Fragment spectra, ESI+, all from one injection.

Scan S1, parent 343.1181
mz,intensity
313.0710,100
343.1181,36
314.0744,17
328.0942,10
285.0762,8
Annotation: Level 2: 6-Demethoxytangeretin | C19H18O6 | [M+H]+ | COc1ccc(-c2cc(=O)c3c(OC)cc(OC)c(OC)c3o2)cc1. tR 5.5 min.
Peak assignments: 343.1181 = C19H19O6+ (precursor); 328.0942 = C18H16O6+•; 313.0710 = C17H13O6+ loss of C2H6; 285.0762 = C16H13O5+ loss of C3H6O

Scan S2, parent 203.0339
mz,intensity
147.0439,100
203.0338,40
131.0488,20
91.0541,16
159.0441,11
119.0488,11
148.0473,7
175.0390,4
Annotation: The ion is C11H7O4+. Class: Coumarins and derivatives. Estimated probability 1.00. tR 5.6 min.
Peak assignments: 203.0338 = C11H7O4+ (precursor); 175.0390 = C10H7O3+ loss of CO; 159.0441 = C10H7O2+ loss of CO2; 147.0439 = C9H7O2+ loss of C2O2; 131.0488 = C9H7O+ loss of C2O3; 119.0488 = C8H7O+ loss of C3O3

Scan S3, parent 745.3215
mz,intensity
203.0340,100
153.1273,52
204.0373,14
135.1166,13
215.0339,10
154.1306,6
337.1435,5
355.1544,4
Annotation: The ion is C42H49O12+. Class: Coumarins and derivatives. Estimated probability 1.00. tR 5.6 min.
Structure candidates for C21H24O6 [2M+H]+, most likely first: 6',7'-Dihydroxybergamottin, CC(=CCOc1c2ccoc2cc2oc(=O)ccc12)CCC(O)C(C)(C)O (0.30); CC(=CCOc1c2occc2cc2ccc(=O)oc12)CCC(O)C(C)(C)O (0.28); other (0.42)
Peak assignments: 355.1544 = C21H23O5+; 337.1435 = C21H21O4+; 215.0339 = C12H7O4+; 203.0340 = C11H7O4+; 153.1273 = C10H17O+; 135.1166 = C10H15+

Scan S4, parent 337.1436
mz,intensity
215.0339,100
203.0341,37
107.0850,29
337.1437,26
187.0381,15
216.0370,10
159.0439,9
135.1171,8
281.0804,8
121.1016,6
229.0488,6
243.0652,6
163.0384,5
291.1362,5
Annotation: The ion is C21H21O4+. Estimated probability 1.00. tR 5.6 min.
Peak assignments: 337.1437 = C21H21O4+ (precursor); 281.0804 = C17H13O4+ loss of C4H8; 243.0652 = C14H11O4+ loss of C7H10; 229.0488 = C13H9O4+ loss of C8H12; 215.0339 = C12H7O4+ loss of C9H14; 203.0341 = C11H7O4+ loss of C10H14; 187.0381 = C11H7O3+ loss of C10H14O; 163.0384 = C9H7O3+ loss of C12H14O; 159.0439 = C10H7O2+ loss of C11H14O2; 135.1171 = C10H15+; 121.1016 = C9H13+; 107.0850 = C8H11+

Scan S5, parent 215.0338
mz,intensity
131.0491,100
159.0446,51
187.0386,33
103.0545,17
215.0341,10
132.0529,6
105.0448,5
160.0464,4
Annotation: Ion C12H7O4+, likely [M+H]+ of C12H6O4; structure open. Estimated probability 0.95. tR 5.6 min.
Structure candidates for C12H6O4 [M+H]+, most likely first: pyrano[3,2-h]chromene-2,9-dione, O=c1ccc2ccc3ccc(=O)oc3c2o1 (0.18); 7-oxofuro[3,2-g]chromene-2-carbaldehyde, O=Cc1cc2cc3ccc(=O)oc3cc2o1 (0.09); 4,7-dihydroxyacenaphthylene-1,2-dione, O=C1C(=O)c2cc(O)cc3cc(O)cc1c23 (0.08); 3-(5-oxofuran-2-ylidene)-1-benzofuran-2-one, O=C1C=CC(=C2C(=O)Oc3ccccc32)O1 (0.07); 3,7-dimethylidenefuro[2,3-f][1]benzofuran-2,6-dione, C=C1C(=O)Oc2cc3c(cc21)OC(=O)C3=C (0.04); other (0.54)
Peak assignments: 215.0341 = C12H7O4+ (precursor); 187.0386 = C11H7O3+ loss of CO; 159.0446 = C10H7O2+ loss of C2O2; 131.0491 = C9H7O+ loss of C3O3

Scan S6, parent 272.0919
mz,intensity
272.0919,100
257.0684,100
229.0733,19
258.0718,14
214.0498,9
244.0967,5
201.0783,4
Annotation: Ion C15H14NO4+, likely [M+H]+ of C15H13NO4; structure open. Estimated probability 0.98. tR 5.6 min.
Peak assignments: 272.0919 = C15H14NO4+ (precursor); 257.0684 = C14H11NO4+•; 244.0967 = C14H14NO3+ loss of CO; 229.0733 = C13H11NO3+•; 214.0498 = C12H8NO3+ loss of C3H6O

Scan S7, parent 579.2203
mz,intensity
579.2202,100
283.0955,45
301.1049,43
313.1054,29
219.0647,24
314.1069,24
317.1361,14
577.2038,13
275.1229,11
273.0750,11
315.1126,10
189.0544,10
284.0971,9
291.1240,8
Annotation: The ion is C30H36NaO10+. Estimated probability 0.94. tR 5.6 min.
Peak assignments: 579.2202 = C30H36NaO10+ (precursor); 317.1361 = C16H22NaO5+; 313.1054 = C16H18NaO5+; 301.1049 = C15H18NaO5+; 283.0955 = C17H15O4+; 273.0750 = C15H13O5+; 219.0647 = C12H11O4+; 189.0544 = C11H9O3+

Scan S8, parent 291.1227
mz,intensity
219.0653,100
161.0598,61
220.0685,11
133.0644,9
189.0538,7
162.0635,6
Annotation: The ion is C16H19O5+. Class: Coumarins and derivatives. Estimated probability 1.00. tR 5.6 min.
Peak assignments: 219.0653 = C12H11O4+ loss of C4H8O; 189.0538 = C11H9O3+ loss of C5H10O2; 161.0598 = C10H9O2+ loss of C6H10O3; 133.0644 = C9H9O+ loss of C7H10O4

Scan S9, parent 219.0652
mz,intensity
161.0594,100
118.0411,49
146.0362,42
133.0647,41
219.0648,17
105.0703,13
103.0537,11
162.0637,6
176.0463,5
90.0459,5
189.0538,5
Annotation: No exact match. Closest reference: Anhydrobrazilic Acid, COc1ccc2c(=O)c(CC(=O)O)coc2c1 ([M+H]+ 235.0601), shifted by -15.9949 (-O). 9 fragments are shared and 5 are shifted. Ion C12H11O4+, neutral C12H10O4. Suggests one oxygen fewer (a deoxy form). Treat the relationship as a lead only. Possibly an in-source product of S7. tR 5.7 min.
Peak assignments: 219.0648 = C12H11O4+ (precursor); 189.0538 = C11H9O3+ loss of CH2O; 161.0594 = C10H9O2+ loss of C2H2O2; 146.0362 = C9H6O2+•; 133.0647 = C9H9O+ loss of C3H2O3; 118.0411 = C8H6O+•; 105.0703 = C8H9+ loss of C4H2O4; 103.0537 = C8H7+ loss of C4H4O4

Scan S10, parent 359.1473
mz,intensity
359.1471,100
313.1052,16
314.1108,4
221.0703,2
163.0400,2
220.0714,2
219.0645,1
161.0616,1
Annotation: Ion C18H24NaO6+, likely [M+Na]+ of C18H24O6; structure open. Estimated probability 0.95. tR 5.7 min.
Structure candidates for C18H24O6 [M+Na]+, most likely first: CCOC(C)(C)C(O)Cc1c(OC)cc(OC)c2ccc(=O)oc12 (0.07); CCOC(C)(C)C(O)Cc1c(OC)c(OC)cc2ccc(=O)oc12 (0.04); other (0.89)
Peak assignments: 359.1471 = C18H24NaO6+ (precursor); 313.1052 = C16H18NaO5+ loss of C2H6O; 219.0645 = C12H11O4+ loss of C6H13NaO2

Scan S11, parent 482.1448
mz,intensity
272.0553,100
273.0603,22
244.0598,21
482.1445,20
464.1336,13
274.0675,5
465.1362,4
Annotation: The ion is C25H24NO9+. Estimated probability 0.98. tR 5.7 min.
Peak assignments: 482.1445 = C25H24NO9+ (precursor); 464.1336 = C25H22NO8+ loss of H2O; 272.0553 = C14H10NO5+; 244.0598 = C13H10NO4+

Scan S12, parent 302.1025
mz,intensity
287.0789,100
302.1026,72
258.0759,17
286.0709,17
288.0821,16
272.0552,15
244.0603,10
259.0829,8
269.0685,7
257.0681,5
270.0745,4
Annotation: Ion C16H16NO5+, likely [M+H]+ of C16H15NO5; structure open. Estimated probability 1.00. tR 5.8 min.
Structure candidates for C16H15NO5 [M+H]+, most likely first: Citpressine I, COc1cc(O)c2c(=O)c3ccc(O)c(OC)c3n(C)c2c1 (0.32); grandisine I, COc1cc(O)c2c(=O)c3ccc(OC)c(O)c3n(C)c2c1 (0.09); other (0.59)
Peak assignments: 302.1026 = C16H16NO5+ (precursor); 287.0789 = C15H13NO5+•; 286.0709 = C15H12NO5+ loss of CH4; 272.0552 = C14H10NO5+ loss of C2H6; 258.0759 = C14H12NO4+ loss of C2H4O; 244.0603 = C13H10NO4+ loss of C3H6O

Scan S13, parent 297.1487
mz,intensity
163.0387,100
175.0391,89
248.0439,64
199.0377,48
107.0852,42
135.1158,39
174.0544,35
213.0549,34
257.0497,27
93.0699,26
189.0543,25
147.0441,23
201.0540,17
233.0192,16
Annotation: The ion is C19H21O3+. This ion alone may not settle the call. Estimated probability 0.97. tR 6.0 min.
Peak assignments: 213.0549 = C13H9O3+ loss of C6H12; 201.0540 = C12H9O3+ loss of C7H12; 189.0543 = C11H9O3+ loss of C8H12; 175.0391 = C10H7O3+ loss of C9H14; 163.0387 = C9H7O3+ loss of C10H14; 147.0441 = C9H7O2+ loss of C10H14O; 135.1158 = C10H15+ loss of C9H6O3; 107.0852 = C8H11+ loss of C11H10O3; 93.0699 = C7H9+

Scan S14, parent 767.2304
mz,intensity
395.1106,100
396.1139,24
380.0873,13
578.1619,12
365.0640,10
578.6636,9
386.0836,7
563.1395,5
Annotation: The ion is C40H40NaO14+. Estimated probability 1.00. tR 6.1 min.
Peak assignments: 563.1395 = C26H27O14+; 395.1106 = C20H20NaO7+

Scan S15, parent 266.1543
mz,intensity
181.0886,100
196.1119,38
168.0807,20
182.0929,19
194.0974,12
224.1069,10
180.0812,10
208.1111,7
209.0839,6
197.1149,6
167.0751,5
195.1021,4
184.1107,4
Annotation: The ion is C18H20NO+. Estimated probability 1.00. tR 6.1 min.
Peak assignments: 224.1069 = C15H14NO+ loss of C3H6; 208.1111 = C15H14N+ loss of C3H6O; 196.1119 = C14H14N+ loss of C4H6O; 181.0886 = C13H11N+•; 180.0812 = C13H10N+ loss of C5H10O; 168.0807 = C12H10N+ loss of C6H10O

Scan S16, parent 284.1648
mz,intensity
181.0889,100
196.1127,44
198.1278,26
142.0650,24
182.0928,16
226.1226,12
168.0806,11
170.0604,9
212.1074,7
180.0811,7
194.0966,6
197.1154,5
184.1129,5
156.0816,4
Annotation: The ion is C18H22NO2+. This ion alone may not settle the call. Estimated probability 0.96. tR 6.2 min.
Peak assignments: 226.1226 = C15H16NO+ loss of C3H6O; 212.1074 = C14H14NO+ loss of C4H8O; 198.1278 = C14H16N+ loss of C4H6O2; 196.1127 = C14H14N+ loss of C4H8O2; 194.0966 = C14H12N+ loss of C4H10O2; 184.1129 = C13H14N+ loss of C5H8O2; 181.0889 = C13H11N+•; 180.0811 = C13H10N+ loss of C5H12O2; 170.0604 = C11H8NO+ loss of C7H14O; 168.0806 = C12H10N+ loss of C6H12O2; 156.0816 = C11H10N+ loss of C7H12O2; 142.0650 = C10H8N+ loss of C8H14O2

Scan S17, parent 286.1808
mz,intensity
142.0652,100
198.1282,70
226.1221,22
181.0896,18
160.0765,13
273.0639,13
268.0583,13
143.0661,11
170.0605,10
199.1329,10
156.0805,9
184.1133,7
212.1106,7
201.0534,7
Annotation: Ion C18H24NO2+, likely [M+H]+ of C18H23NO2; structure open. Estimated probability 0.97. tR 6.2 min.
Peak assignments: 226.1221 = C15H16NO+ loss of C3H8O; 198.1282 = C14H16N+ loss of C4H8O2; 170.0605 = C11H8NO+ loss of C7H16O; 160.0765 = C10H10NO+ loss of C8H14O; 156.0805 = C11H10N+ loss of C7H14O2; 142.0652 = C10H8N+ loss of C8H16O2

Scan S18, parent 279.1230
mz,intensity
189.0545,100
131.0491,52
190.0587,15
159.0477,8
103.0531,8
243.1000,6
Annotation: The ion is C15H19O5+. This ion alone may not settle the call. Estimated probability 0.95. tR 6.3 min.
Peak assignments: 189.0545 = C11H9O3+ loss of C4H10O2; 131.0491 = C9H7O+ loss of C6H12O4

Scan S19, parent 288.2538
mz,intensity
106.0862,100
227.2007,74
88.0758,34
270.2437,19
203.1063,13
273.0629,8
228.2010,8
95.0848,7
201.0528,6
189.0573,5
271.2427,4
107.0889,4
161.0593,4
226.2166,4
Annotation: Lauryl diethanolamide, CCCCCCCCCCCC(=O)N(CCO)CCO or a close isomer (C16H33NO3, [M+H]+). Class: Fatty Acyls. Estimated probability 0.94. tR 6.3 min.
Structure candidates for C16H33NO3 [M+H]+, most likely first: Lauryl diethanolamide, CCCCCCCCCCCC(=O)N(CCO)CCO (0.15); other (0.85)
Peak assignments: 227.2007 = C14H27O2+ loss of C2H7NO; 226.2166 = C14H28NO+ loss of C2H6O2; 106.0862 = C4H12NO2+ loss of C12H22O; 95.0848 = C7H11+ loss of C9H23NO3; 88.0758 = C4H10NO+

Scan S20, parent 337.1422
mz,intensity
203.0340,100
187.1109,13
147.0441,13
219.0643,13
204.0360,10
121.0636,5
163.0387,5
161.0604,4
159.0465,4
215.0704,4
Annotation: [M+H]+ of C21H20O4. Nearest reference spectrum Anhydronotoptol, C=C(C)C=CCC(C)=CCOc1c2ccoc2cc2oc(=O)ccc12; the fit is partial, so an isomer is as likely. tR 6.4 min.
Peak assignments: 215.0704 = C13H11O3+ loss of C8H10O; 203.0340 = C11H7O4+ loss of C10H14; 187.1109 = C13H15O+ loss of C8H6O3; 163.0387 = C9H7O3+ loss of C12H14O; 147.0441 = C9H7O2+ loss of C12H14O2

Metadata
Source given for the study: food metagenome
Acquired on: maXis
Extract: ethanol
Method: dilution 1x
Data set: GFOP - Food - Plate16 fruit/veg
